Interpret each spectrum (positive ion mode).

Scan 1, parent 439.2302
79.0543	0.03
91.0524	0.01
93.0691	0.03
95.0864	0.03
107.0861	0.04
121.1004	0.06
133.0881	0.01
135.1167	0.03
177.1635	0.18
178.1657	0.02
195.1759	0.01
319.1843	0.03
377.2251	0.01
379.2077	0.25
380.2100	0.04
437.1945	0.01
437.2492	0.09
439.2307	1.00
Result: C21H36NaO8+; most likely C21H36O8 as [M+Na]+. No structure assigned. Class: Carboxylic acids and derivatives. Eluted at 4.2 min.
Annotated peaks: 79.0543 = C6H7+ | 93.0691 = C7H9+ | 107.0861 = C8H11+ | 121.1004 = C9H13+ | 135.1167 = C10H15+ | 177.1635 = C13H21+ | 379.2077 = C19H32NaO6+ loss of C2H4O2 | 439.2307 = C21H36NaO8+ (precursor)

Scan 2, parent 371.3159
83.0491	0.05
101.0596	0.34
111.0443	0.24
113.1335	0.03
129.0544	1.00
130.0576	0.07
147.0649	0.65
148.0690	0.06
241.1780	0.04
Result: Di(2-ethylhexyl) adipate, C22H42O4, [M+H]+, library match (level 2). SMILES C(CC)(CCCC)COC(=O)CCCCC(=O)OCC(CC)CCCC. Compound class: Fatty Acyls. Eluted at 7.3 min.
Annotated peaks: 101.0596 = C5H9O2+ | 111.0443 = C6H7O2+ | 129.0544 = C6H9O3+ | 147.0649 = C6H11O4+

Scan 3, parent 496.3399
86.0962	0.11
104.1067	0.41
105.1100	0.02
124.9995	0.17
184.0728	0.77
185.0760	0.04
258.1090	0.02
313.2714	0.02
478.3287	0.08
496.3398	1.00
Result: LPC 16:0, C24H50NO7P, [M+H]+; lysophosphatidylcholine by its class-specific fragments. Eluted at 4.5 min.
Annotated peaks: 86.0962 = C5H12N+ | 104.1067 = C5H14NO+ | 124.9995 = C2H6O4P+ | 184.0728 = C5H15NO4P+ | 478.3287 = C24H49NO6P+ loss of H2O | 496.3398 = C24H51NO7P+ (precursor)

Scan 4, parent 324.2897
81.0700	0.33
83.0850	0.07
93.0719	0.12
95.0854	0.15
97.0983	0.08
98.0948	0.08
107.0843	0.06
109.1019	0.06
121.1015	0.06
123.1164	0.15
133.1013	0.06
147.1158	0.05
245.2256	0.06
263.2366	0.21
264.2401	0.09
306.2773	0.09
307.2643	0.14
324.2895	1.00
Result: Composition C20H38NO2+; not identified further. Eluted at 5.0 min.
Annotated peaks: 81.0700 = C6H9+ | 83.0850 = C6H11+ | 95.0854 = C7H11+ | 109.1019 = C8H13+ | 121.1015 = C9H13+ | 123.1164 = C9H15+ | 133.1013 = C10H13+ | 147.1158 = C11H15+ | 245.2256 = C18H29+ loss of C2H9NO2 | 263.2366 = C18H31O+ loss of C2H7NO | 324.2895 = C20H38NO2+ (precursor)

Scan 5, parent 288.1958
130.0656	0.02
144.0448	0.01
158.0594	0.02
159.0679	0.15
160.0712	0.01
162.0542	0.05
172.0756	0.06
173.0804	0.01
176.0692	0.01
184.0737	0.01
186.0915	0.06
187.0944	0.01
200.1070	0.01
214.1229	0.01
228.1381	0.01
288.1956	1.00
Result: Composition C18H26NO2+; not identified further. Class: Quinolines and derivatives. Eluted at 4.2 min.
Annotated peaks: 130.0656 = C9H8N+ | 144.0448 = C9H6NO+ | 158.0594 = C10H8NO+ | 159.0679 = C10H9NO+• | 162.0542 = C9H8NO2+ | 172.0756 = C11H10NO+ | 186.0915 = C12H12NO+ | 200.1070 = C13H14NO+ loss of C5H12O | 214.1229 = C14H16NO+ loss of C4H10O | 228.1381 = C15H18NO+ loss of C3H8O | 288.1956 = C18H26NO2+ (precursor)

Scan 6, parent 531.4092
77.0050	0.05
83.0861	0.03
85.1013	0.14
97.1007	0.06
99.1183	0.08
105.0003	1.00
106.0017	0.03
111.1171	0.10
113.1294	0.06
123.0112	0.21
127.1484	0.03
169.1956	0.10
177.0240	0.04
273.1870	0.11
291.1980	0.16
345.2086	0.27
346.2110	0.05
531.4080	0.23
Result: Level 2: C30H58O5S | [M+H]+ | CCCCCCCCCCCCOC(=O)CCSCCC(=O)OCCCCCCC(O)CCCCC Chain, branch and double-bond positions are not determined. Compound class: Organic acids and derivatives > Carboxylic acids and derivatives. Eluted at 8.1 min.
Annotated peaks: 77.0050 = C2H5OS+ | 83.0861 = C6H11+ | 85.1013 = C6H13+ | 97.1007 = C7H13+ | 105.0003 = C3H5O2S+ | 111.1171 = C8H15+ | 123.0112 = C3H7O3S+ | 127.1484 = C9H19+ | 169.1956 = C12H25+ | 273.1870 = C15H29O2S+ | 291.1980 = C15H31O3S+ | 345.2086 = C18H33O4S+ | 531.4080 = C30H59O5S+ (precursor)

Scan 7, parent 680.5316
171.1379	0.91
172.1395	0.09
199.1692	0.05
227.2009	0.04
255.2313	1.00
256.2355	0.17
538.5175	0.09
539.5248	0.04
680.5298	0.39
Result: C36H74NO10+; most likely C36H70O10 as [M+NH4]+. No structure assigned. Eluted at 7.2 min.
Candidates for C36H70O10 [M+NH4]+, with the chance of each: 0.20 CCCCCCCCCCCCCC(=O)OCCOCCOCCOCCOCCOCCOCCOC(=O)CCCCCCC (in silico) | 0.80 something else
Annotated peaks: 171.1379 = C10H19O2+ | 199.1692 = C12H23O2+ | 255.2313 = C16H31O2+ | 538.5175 = C34H68NO3+ | 680.5298 = C36H74NO10+ (precursor)

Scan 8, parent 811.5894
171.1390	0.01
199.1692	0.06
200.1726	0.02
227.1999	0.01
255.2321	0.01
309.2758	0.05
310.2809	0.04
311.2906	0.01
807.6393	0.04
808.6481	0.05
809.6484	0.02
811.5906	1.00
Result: No confident match or formula. Eluted at 8.1 min.

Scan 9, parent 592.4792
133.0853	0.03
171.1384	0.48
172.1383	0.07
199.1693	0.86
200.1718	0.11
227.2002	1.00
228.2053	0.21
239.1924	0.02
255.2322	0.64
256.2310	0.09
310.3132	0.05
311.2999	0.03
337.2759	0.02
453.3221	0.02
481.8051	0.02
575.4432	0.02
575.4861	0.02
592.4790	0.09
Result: C32H66NO8+; most likely C32H62O8 as [M+NH4]+. No structure assigned. Eluted at 7.4 min.
Candidates for C32H62O8 [M+NH4]+, with the chance of each: 0.20 CCCCCCCCCCCCCC(=O)OCCOCCOCCOCCOCCOC(=O)CCCCCCC (in silico) | 0.04 CCCCCCCCCCCC(=O)OCCOCCOCCOCCOCCOC(=O)CCCCCCCCC | 0.76 something else
Annotated peaks: 171.1384 = C10H19O2+ | 199.1693 = C12H23O2+ | 227.2002 = C14H27O2+ | 255.2322 = C16H31O2+ | 592.4790 = C32H66NO8+ (precursor)

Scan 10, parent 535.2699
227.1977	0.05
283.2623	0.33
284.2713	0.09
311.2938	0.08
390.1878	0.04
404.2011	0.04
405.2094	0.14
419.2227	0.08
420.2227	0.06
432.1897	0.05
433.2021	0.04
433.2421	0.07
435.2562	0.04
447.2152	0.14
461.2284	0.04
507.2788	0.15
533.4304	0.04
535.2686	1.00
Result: No confident match or formula. Eluted at 6.8 min.

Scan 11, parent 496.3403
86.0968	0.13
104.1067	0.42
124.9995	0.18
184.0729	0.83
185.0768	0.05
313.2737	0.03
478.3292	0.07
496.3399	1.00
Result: LPC 16:0, C24H50NO7P, [M+H]+; lysophosphatidylcholine by its class-specific fragments. Eluted at 4.5 min.
Annotated peaks: 86.0968 = C5H12N+ | 104.1067 = C5H14NO+ | 124.9995 = C2H6O4P+ | 184.0729 = C5H15NO4P+ | 478.3292 = C24H49NO6P+ loss of H2O | 496.3399 = C24H51NO7P+ (precursor)

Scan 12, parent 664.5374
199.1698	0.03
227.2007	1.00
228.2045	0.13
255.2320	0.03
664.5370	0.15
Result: C36H74NO9+; most likely C36H70O9 as [M+NH4]+. No structure assigned. Eluted at 7.8 min.
Candidates for C36H70O9 [M+NH4]+, with the chance of each: 0.30 CCCCCCCCCCCC(=O)OCCOCCOCCOCCOCCOCCOC(=O)CCCCCCCCCCC | 0.70 something else
Annotated peaks: 227.2007 = C14H27O2+ | 664.5370 = C36H74NO9+ (precursor)

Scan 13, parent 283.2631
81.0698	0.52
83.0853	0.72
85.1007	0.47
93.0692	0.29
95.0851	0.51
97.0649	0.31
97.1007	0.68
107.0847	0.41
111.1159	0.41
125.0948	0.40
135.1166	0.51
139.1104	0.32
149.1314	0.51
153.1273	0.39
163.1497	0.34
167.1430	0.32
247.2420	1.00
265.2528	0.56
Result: Composition C18H35O2+; not identified further. Eluted at 5.1 min.
Annotated peaks: 81.0698 = C6H9+ | 83.0853 = C6H11+ | 85.1007 = C6H13+ | 93.0692 = C7H9+ | 95.0851 = C7H11+ | 97.0649 = C6H9O+ | 97.1007 = C7H13+ | 107.0847 = C8H11+ | 111.1159 = C8H15+ | 135.1166 = C10H15+ | 149.1314 = C11H17+ | 153.1273 = C10H17O+ | 167.1430 = C11H19O+ | 247.2420 = C18H31+ loss of 2 H2O | 265.2528 = C18H33O+ loss of H2O

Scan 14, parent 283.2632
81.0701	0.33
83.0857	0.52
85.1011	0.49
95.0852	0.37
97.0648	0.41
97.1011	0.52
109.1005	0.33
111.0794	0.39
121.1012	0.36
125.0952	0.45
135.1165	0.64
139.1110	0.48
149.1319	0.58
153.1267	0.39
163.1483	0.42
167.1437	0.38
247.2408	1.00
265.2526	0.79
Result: Composition C18H35O2+; not identified further. Eluted at 5.1 min.
Annotated peaks: 81.0701 = C6H9+ | 83.0857 = C6H11+ | 85.1011 = C6H13+ | 95.0852 = C7H11+ | 97.0648 = C6H9O+ | 97.1011 = C7H13+ | 109.1005 = C8H13+ | 111.0794 = C7H11O+ | 121.1012 = C9H13+ | 125.0952 = C8H13O+ | 135.1165 = C10H15+ | 139.1110 = C9H15O+ | 149.1319 = C11H17+ | 153.1267 = C10H17O+ | 167.1437 = C11H19O+ | 247.2408 = C18H31+ loss of 2 H2O | 265.2526 = C18H33O+ loss of H2O

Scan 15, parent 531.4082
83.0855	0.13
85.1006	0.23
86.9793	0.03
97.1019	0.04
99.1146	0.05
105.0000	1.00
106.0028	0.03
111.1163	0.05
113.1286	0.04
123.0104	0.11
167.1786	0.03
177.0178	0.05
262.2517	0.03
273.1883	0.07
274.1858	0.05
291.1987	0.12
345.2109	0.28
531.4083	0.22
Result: [M+H]+ of C30H58O5S; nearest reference CCCCCCCCCCCCOC(=O)CCSCCC(=O)OCCCCCCC(O)CCCCC, or a close isomer. Chain isomers are possible. Class: Organic acids and derivatives / Carboxylic acids and derivatives. Eluted at 8.2 min.
Annotated peaks: 83.0855 = C6H11+ | 85.1006 = C6H13+ | 97.1019 = C7H13+ | 105.0000 = C3H5O2S+ | 111.1163 = C8H15+ | 123.0104 = C3H7O3S+ | 167.1786 = C12H23+ | 273.1883 = C15H29O2S+ | 291.1987 = C15H31O3S+ | 531.4083 = C30H59O5S+ (precursor)

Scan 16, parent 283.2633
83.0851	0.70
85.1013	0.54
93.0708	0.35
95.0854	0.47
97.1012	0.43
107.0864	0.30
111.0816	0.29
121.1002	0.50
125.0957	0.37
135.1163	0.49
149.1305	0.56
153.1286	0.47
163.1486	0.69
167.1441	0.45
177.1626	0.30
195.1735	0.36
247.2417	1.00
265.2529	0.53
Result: Composition C18H35O2+; not identified further. Eluted at 5.1 min.
Annotated peaks: 83.0851 = C6H11+ | 85.1013 = C6H13+ | 95.0854 = C7H11+ | 97.1012 = C7H13+ | 121.1002 = C9H13+ | 125.0957 = C8H13O+ | 135.1163 = C10H15+ | 195.1735 = C13H23O+ loss of C5H12O | 247.2417 = C18H31+ loss of 2 H2O | 265.2529 = C18H33O+ loss of H2O

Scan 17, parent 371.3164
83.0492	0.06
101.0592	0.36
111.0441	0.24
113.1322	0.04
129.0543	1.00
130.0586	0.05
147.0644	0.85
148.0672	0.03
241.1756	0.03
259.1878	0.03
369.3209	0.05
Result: Level 2: Di(2-ethylhexyl) adipate | C22H42O4 | [M+H]+ | CCCCC(CC)COC(=O)CCCCC(=O)OCC(CC)CCCC. Class: Fatty Acyls. Eluted at 7.3 min.
Annotated peaks: 101.0592 = C5H9O2+ | 111.0441 = C6H7O2+ | 129.0543 = C6H9O3+ | 147.0644 = C6H11O4+

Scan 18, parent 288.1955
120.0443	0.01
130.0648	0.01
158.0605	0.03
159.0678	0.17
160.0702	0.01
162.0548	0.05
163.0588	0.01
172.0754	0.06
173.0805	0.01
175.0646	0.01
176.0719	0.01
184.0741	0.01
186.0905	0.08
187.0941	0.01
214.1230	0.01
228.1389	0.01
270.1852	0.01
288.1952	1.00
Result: Composition C18H26NO2+; not identified further. Class: Quinolines and derivatives. Eluted at 4.2 min.
Annotated peaks: 130.0648 = C9H8N+ | 158.0605 = C10H8NO+ | 159.0678 = C10H9NO+• | 162.0548 = C9H8NO2+ | 172.0754 = C11H10NO+ | 186.0905 = C12H12NO+ | 214.1230 = C14H16NO+ loss of C4H10O | 270.1852 = C18H24NO+ loss of H2O | 288.1952 = C18H26NO2+ (precursor)

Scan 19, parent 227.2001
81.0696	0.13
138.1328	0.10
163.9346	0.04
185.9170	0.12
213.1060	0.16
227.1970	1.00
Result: No annotation. Eluted at 4.7 min.

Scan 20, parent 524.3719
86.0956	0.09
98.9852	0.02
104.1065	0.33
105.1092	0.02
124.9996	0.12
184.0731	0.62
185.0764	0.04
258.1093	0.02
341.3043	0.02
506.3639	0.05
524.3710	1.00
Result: Fragments are those of a lysophosphatidylcholine. Mass fits LPC 18:0, C26H54NO7P, as [M+H]+. The spectrum gives chain length, not branching or attachment site. Eluted at 5.1 min.
Annotated peaks: 86.0956 = C5H12N+ | 104.1065 = C5H14NO+ | 124.9996 = C2H6O4P+ | 184.0731 = C5H15NO4P+ | 524.3710 = C26H55NO7P+ (precursor)

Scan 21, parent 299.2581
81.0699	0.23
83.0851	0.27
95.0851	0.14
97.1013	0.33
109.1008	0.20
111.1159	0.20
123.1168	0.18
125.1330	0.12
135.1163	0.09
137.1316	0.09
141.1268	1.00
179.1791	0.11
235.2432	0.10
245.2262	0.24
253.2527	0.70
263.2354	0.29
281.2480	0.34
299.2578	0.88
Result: Composition C18H35O3+; not identified further. Class: Fatty Acyls. Eluted at 5.2 min.
Annotated peaks: 81.0699 = C6H9+ | 83.0851 = C6H11+ | 95.0851 = C7H11+ | 97.1013 = C7H13+ | 109.1008 = C8H13+ | 111.1159 = C8H15+ | 123.1168 = C9H15+ | 125.1330 = C9H17+ | 135.1163 = C10H15+ | 137.1316 = C10H17+ | 141.1268 = C9H17O+ | 179.1791 = C13H23+ | 245.2262 = C18H29+ loss of 3 H2O | 253.2527 = C17H33O+ loss of CH2O2 | 281.2480 = C18H33O2+ loss of H2O | 299.2578 = C18H35O3+ (precursor)

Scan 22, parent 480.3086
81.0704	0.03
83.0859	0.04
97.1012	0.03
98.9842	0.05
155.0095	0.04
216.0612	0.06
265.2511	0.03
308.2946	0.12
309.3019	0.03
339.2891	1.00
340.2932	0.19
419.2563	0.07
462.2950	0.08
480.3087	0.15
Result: LPE 18:1, C23H46NO7P, [M+H]+; lysophosphatidylethanolamine by its class-specific fragments. Eluted at 4.4 min.
Annotated peaks: 98.9842 = H4O4P+ | 155.0095 = C3H8O5P+ | 308.2946 = C20H38NO+ | 339.2891 = C21H39O3+ | 419.2563 = C21H40O6P+ loss of C2H7NO | 480.3087 = C23H47NO7P+ (precursor)

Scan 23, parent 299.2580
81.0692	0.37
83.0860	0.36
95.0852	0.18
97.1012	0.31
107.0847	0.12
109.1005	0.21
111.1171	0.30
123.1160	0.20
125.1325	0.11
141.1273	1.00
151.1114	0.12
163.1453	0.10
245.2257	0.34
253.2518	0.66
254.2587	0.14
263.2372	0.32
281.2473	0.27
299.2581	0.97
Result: Composition C18H35O3+; not identified further. Eluted at 5.2 min.
Annotated peaks: 81.0692 = C6H9+ | 83.0860 = C6H11+ | 95.0852 = C7H11+ | 97.1012 = C7H13+ | 107.0847 = C8H11+ | 109.1005 = C8H13+ | 111.1171 = C8H15+ | 123.1160 = C9H15+ | 125.1325 = C9H17+ | 141.1273 = C9H17O+ | 151.1114 = C10H15O+ | 245.2257 = C18H29+ loss of 3 H2O | 253.2518 = C17H33O+ loss of CH2O2 | 263.2372 = C18H31O+ loss of 2 H2O | 281.2473 = C18H33O2+ loss of H2O | 299.2581 = C18H35O3+ (precursor)

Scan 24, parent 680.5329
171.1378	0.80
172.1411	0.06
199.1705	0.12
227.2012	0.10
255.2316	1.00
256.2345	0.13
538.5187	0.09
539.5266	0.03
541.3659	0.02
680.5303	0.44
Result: C36H74NO10+; most likely C36H70O10 as [M+NH4]+. No structure assigned. Eluted at 7.1 min.
Candidates for C36H70O10 [M+NH4]+, with the chance of each: 0.20 CCCCCCCCCCCCCC(=O)OCCOCCOCCOCCOCCOCCOCCOC(=O)CCCCCCC (in silico) | 0.80 something else
Annotated peaks: 171.1378 = C10H19O2+ | 255.2316 = C16H31O2+ | 538.5187 = C34H68NO3+ | 680.5303 = C36H74NO10+ (precursor)

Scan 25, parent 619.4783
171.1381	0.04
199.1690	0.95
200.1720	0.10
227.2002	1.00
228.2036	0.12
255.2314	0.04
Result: Composition C34H67O9+; not identified further. This ion alone may not settle the call. Eluted at 7.3 min.
Annotated peaks: 171.1381 = C10H19O2+ | 199.1690 = C12H23O2+ | 227.2002 = C14H27O2+ | 255.2314 = C16H31O2+

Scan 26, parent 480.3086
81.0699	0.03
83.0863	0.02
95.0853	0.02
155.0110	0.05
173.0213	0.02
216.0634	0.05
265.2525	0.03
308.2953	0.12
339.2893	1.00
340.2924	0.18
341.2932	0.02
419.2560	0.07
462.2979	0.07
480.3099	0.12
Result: LPE 18:1, C23H46NO7P, [M+H]+; lysophosphatidylethanolamine by its class-specific fragments. Eluted at 4.4 min.
Annotated peaks: 155.0110 = C3H8O5P+ | 216.0634 = C5H15NO6P+ | 308.2953 = C20H38NO+ | 339.2893 = C21H39O3+ | 419.2560 = C21H40O6P+ loss of C2H7NO | 462.2979 = C23H45NO6P+ loss of H2O | 480.3099 = C23H47NO7P+ (precursor)

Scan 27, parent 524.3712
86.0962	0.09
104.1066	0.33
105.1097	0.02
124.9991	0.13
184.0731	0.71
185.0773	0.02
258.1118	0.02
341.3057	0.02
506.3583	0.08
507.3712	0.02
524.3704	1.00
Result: [M+H]+ of LPC 18:0, C26H54NO7P (rule-based lipid annotation). The spectrum gives chain length, not branching or attachment site. Eluted at 5.2 min.
Annotated peaks: 86.0962 = C5H12N+ | 104.1066 = C5H14NO+ | 124.9991 = C2H6O4P+ | 184.0731 = C5H15NO4P+ | 506.3583 = C26H53NO6P+ loss of H2O | 524.3704 = C26H55NO7P+ (precursor)

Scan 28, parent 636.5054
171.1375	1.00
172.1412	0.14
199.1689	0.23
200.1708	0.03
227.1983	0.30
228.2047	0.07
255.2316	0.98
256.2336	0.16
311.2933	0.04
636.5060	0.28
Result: C34H70NO9+; most likely C34H66O9 as [M+NH4]+. No structure assigned. Eluted at 7.3 min.
Candidates for C34H66O9 [M+NH4]+, with the chance of each: 0.20 CCCCCCCCCCCCCC(=O)OCCOCCOCCOCCOCCOCCOC(=O)CCCCCCC (in silico) | 0.03 CCCCCCCCCCCC(=O)OCCOCCOCCOCCOCCOCCOC(=O)CCCCCCCCC | 0.77 something else
Annotated peaks: 171.1375 = C10H19O2+ | 199.1689 = C12H23O2+ | 255.2316 = C16H31O2+ | 636.5060 = C34H70NO9+ (precursor)

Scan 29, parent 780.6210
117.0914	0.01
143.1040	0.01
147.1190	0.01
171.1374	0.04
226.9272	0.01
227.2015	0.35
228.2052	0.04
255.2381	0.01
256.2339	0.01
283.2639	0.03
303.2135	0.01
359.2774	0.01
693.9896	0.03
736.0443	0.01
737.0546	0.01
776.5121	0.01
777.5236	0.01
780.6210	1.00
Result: Not annotated. Eluted at 7.5 min.

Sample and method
Source: Homo sapiens
Instrument: maXis
Preparation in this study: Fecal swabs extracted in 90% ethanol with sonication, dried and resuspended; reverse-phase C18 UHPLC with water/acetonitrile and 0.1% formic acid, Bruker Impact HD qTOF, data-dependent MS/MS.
Extract: 90% ethanol
Material: feces (swab extract)
Project: AMG 500 09202016
